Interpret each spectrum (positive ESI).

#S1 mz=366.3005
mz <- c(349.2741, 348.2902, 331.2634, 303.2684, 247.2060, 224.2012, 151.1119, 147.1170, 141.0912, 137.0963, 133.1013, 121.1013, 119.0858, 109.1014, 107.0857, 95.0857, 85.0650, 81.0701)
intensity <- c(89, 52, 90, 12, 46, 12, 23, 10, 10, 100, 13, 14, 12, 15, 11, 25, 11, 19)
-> The ion is C22H40NO3+. RT 10.1 min.
Peak formulas, by exact mass: 349.2741 C22H37O3+ (NH3 lost); 348.2902 C22H38NO2+ (H2O lost); 331.2634 C22H35O2+ (H2O + NH3 lost); 303.2684 C21H35O+ (CH5NO2 lost); 247.2060 C17H27O+; 224.2012 C14H26NO+; 151.1119 C10H15O+; 147.1170 C11H15+; 141.0912 C8H13O2+; 137.0963 C9H13O+; 133.1013 C10H13+; 121.1013 C9H13+; 119.0858 C9H11+; 109.1014 C8H13+; 107.0857 C8H11+; 95.0857 C7H11+; 85.0650 C5H9O+; 81.0701 C6H9+

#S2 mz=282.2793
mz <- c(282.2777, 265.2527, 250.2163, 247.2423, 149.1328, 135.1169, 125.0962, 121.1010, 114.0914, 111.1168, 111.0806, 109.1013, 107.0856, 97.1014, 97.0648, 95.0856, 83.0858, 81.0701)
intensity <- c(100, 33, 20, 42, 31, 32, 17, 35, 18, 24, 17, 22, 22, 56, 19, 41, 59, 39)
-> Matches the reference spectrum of FA 18:1 amide: C18H35NO, ion [M+H]+. (fatty acid amide). RT 10.1 min.
Peak formulas, by exact mass: 282.2777 precursor; 265.2527 C18H33O+ (NH3 lost); 247.2423 C18H31+ (H2O + NH3 lost); 149.1328 C11H17+; 135.1169 C10H15+; 125.0962 C8H13O+; 121.1010 C9H13+; 114.0914 C6H12NO+; 111.1168 C8H15+; 111.0806 C7H11O+; 109.1013 C8H13+; 107.0856 C8H11+; 97.1014 C7H13+; 97.0648 C6H9O+; 95.0856 C7H11+; 83.0858 C6H11+; 81.0701 C6H9+

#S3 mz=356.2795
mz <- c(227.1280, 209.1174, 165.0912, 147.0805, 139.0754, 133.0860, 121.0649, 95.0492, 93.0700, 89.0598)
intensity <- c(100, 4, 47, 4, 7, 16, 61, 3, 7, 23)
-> The ion is C20H38NO4+. Likely class: Benzene and substituted derivatives. RT 10.3 min.
Peak formulas, by exact mass: 227.1280 C12H19O4+; 165.0912 C10H13O2+; 139.0754 C8H11O2+; 121.0649 C8H9O+; 93.0700 C7H9+

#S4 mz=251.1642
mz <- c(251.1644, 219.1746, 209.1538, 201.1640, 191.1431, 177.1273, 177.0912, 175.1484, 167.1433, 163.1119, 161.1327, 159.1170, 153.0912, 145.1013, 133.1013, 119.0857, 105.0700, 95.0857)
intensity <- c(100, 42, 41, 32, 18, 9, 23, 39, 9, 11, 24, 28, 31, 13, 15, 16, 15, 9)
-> Level 3: related to the [M+H-2H2O]+ ion of 5-hydroxyculmorin, CC1(C)C(O)CCC2(C)C3C(O)CC2(C)C(O)C31, with +O2 (+31.9898 Da). Ion formula C15H23O3+. Most simply two more oxygens, position undetermined. The formula is firmer than the structure. RT 10.4 min.
Peak formulas, by exact mass: 251.1644 precursor; 209.1538 C13H21O2+ (C2H2O lost); 177.1273 C12H17O+ (C3H6O2 lost); 177.0912 C11H13O2+ (C4H10O lost); 175.1484 C13H19+ (C2H4O3 lost); 163.1119 C11H15O+ (C4H8O2 lost); 161.1327 C12H17+ (C3H6O3 lost); 159.1170 C12H15+ (C3H8O3 lost); 153.0912 C9H13O2+ (C6H10O lost); 145.1013 C11H13+; 133.1013 C10H13+; 119.0857 C9H11+; 105.0700 C8H9+; 95.0857 C7H11+

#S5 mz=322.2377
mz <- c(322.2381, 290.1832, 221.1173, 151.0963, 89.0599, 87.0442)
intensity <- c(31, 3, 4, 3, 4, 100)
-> The ion is C19H32NO3+. RT 10.2 min.
Peak formulas, by exact mass: 322.2381 precursor; 87.0442 C4H7O2+

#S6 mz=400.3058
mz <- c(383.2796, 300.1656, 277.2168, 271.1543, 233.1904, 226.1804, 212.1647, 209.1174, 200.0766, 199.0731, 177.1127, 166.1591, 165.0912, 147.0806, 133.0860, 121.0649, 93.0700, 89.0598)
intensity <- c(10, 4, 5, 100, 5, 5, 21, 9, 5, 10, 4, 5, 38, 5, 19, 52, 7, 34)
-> The ion is C22H42NO5+. RT 10.3 min.
Peak formulas, by exact mass: 383.2796 C22H39O5+ (NH3 lost); 271.1543 C14H23O5+; 226.1804 C13H24NO2+; 212.1647 C12H22NO2+; 209.1174 C12H17O3+; 166.1591 C11H20N+; 165.0912 C10H13O2+; 147.0806 C10H11O+; 121.0649 C8H9O+; 93.0700 C7H9+

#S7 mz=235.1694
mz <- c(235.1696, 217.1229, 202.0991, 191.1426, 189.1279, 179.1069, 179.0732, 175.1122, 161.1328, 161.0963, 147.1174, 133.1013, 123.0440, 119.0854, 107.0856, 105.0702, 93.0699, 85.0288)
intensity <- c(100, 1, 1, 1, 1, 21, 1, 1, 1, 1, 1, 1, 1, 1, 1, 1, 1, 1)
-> C15H23O2+; most likely C15H22O2 as [M+H]+. No structure assigned. RT 10.2 min.
Peak formulas, by exact mass: 235.1696 precursor; 191.1426 C13H19O+ (C2H4O lost); 189.1279 C13H17O+ (C2H6O lost); 179.1069 C11H15O2+ (C4H8 lost); 175.1122 C12H15O+ (C3H8O lost); 161.1328 C12H17+ (C3H6O2 lost); 161.0963 C11H13O+ (C4H10O lost); 147.1174 C11H15+ (C4H8O2 lost); 123.0440 C7H7O2+; 119.0854 C9H11+; 105.0702 C8H9+; 93.0699 C7H9+; 85.0288 C4H5O2+
Chance of each structure for C15H22O2 [M+H]+: 3,5-Ditert-butyl-4-hydroxybenzaldehyde, CC(C)(C)c1cc(C=O)cc(C(C)(C)C)c1O: 0.22; 3,5-Di-tert-butylsalicylaldehyde, CC(C)(C)c1cc(C=O)c(O)c(C(C)(C)C)c1: 0.22; something else: 0.56

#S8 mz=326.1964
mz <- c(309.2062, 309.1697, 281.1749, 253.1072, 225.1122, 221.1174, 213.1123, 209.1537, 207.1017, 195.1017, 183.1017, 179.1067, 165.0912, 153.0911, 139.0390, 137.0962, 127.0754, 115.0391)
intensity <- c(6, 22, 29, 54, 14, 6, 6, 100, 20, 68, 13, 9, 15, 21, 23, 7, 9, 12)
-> C17H28NO5+; most likely C17H24O5 as [M+NH4]+. No structure assigned. RT 10.1 min.
Peak formulas, by exact mass: 309.1697 C17H25O5+ (NH3 lost); 281.1749 C16H25O4+ (CH3NO lost); 253.1072 C13H17O5+ (C4H11N lost); 225.1122 C12H17O4+; 221.1174 C13H17O3+; 213.1123 C11H17O4+; 209.1537 C13H21O2+; 207.1017 C12H15O3+; 195.1017 C11H15O3+; 183.1017 C10H15O3+; 179.1067 C11H15O2+; 165.0912 C10H13O2+; 153.0911 C9H13O2+; 139.0390 C7H7O3+; 137.0962 C9H13O+; 127.0754 C7H11O2+; 115.0391 C5H7O3+

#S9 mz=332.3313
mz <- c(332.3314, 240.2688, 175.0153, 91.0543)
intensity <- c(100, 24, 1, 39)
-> The ion is C23H42N+. RT 10.1 min.
Peak formulas, by exact mass: 332.3314 precursor; 240.2688 C16H34N+ (C7H8 lost); 91.0543 C7H7+

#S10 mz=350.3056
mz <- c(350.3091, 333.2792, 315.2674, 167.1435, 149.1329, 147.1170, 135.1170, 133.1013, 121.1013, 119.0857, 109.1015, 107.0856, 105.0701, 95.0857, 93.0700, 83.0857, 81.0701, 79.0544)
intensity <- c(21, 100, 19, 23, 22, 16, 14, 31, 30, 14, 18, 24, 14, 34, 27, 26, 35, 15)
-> The ion is C22H40NO2+. RT 10.1 min.
Peak formulas, by exact mass: 350.3091 precursor; 333.2792 C22H37O2+ (NH3 lost); 167.1435 C11H19O+; 149.1329 C11H17+; 147.1170 C11H15+; 135.1170 C10H15+; 133.1013 C10H13+; 121.1013 C9H13+; 119.0857 C9H11+; 109.1015 C8H13+; 107.0856 C8H11+; 105.0701 C8H9+; 95.0857 C7H11+; 93.0700 C7H9+; 83.0857 C6H11+; 81.0701 C6H9+; 79.0544 C6H7+

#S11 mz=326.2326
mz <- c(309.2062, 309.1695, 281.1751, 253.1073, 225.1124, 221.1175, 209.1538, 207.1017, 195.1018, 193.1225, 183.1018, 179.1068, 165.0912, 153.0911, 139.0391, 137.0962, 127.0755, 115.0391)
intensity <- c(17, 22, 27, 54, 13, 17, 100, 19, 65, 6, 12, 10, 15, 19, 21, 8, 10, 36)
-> The ion is C18H32NO4+. RT 10.2 min.
Peak formulas, by exact mass: 309.2062 C18H29O4+ (NH3 lost); 281.1751 C16H25O4+ (C2H7N lost); 225.1124 C12H17O4+; 209.1538 C13H21O2+; 195.1018 C11H15O3+; 193.1225 C12H17O2+; 183.1018 C10H15O3+; 179.1068 C11H15O2+; 165.0912 C10H13O2+; 153.0911 C9H13O2+; 139.0391 C7H7O3+; 137.0962 C9H13O+; 127.0755 C7H11O2+; 115.0391 C5H7O3+

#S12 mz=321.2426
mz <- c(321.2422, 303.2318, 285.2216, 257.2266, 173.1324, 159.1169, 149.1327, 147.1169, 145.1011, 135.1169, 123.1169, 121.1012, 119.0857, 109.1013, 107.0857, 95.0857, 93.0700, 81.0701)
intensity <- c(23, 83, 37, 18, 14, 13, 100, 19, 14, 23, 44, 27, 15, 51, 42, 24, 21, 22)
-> C20H33O3+; most likely C20H32O3 as [M+H]+. No structure assigned. Likely class: Prenol lipids. RT 10.1 min.
Peak formulas, by exact mass: 321.2422 precursor; 303.2318 C20H31O2+ (H2O lost); 285.2216 C20H29O+ (2 H2O lost); 257.2266 C19H29+ (CH2O2 + H2O lost); 173.1324 C13H17+; 159.1169 C12H15+; 149.1327 C11H17+; 147.1169 C11H15+; 145.1011 C11H13+; 135.1169 C10H15+; 123.1169 C9H15+; 121.1012 C9H13+; 119.0857 C9H11+; 109.1013 C8H13+; 107.0857 C8H11+; 95.0857 C7H11+; 93.0700 C7H9+; 81.0701 C6H9+

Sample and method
Source given for the study: Ocean Environmental Samples
Instrument: Q Exactive
Study design: Ocean environmental samples from a CCE P2107 cruise were analysed by LC-MS on a Q Exactive, with domoic acid and related toxin standards.
Method: Q Exactive
Setting: ocean, CCE P2107 cruise
Data set: 220420 CCEP2107JA EnvMetabOrbi
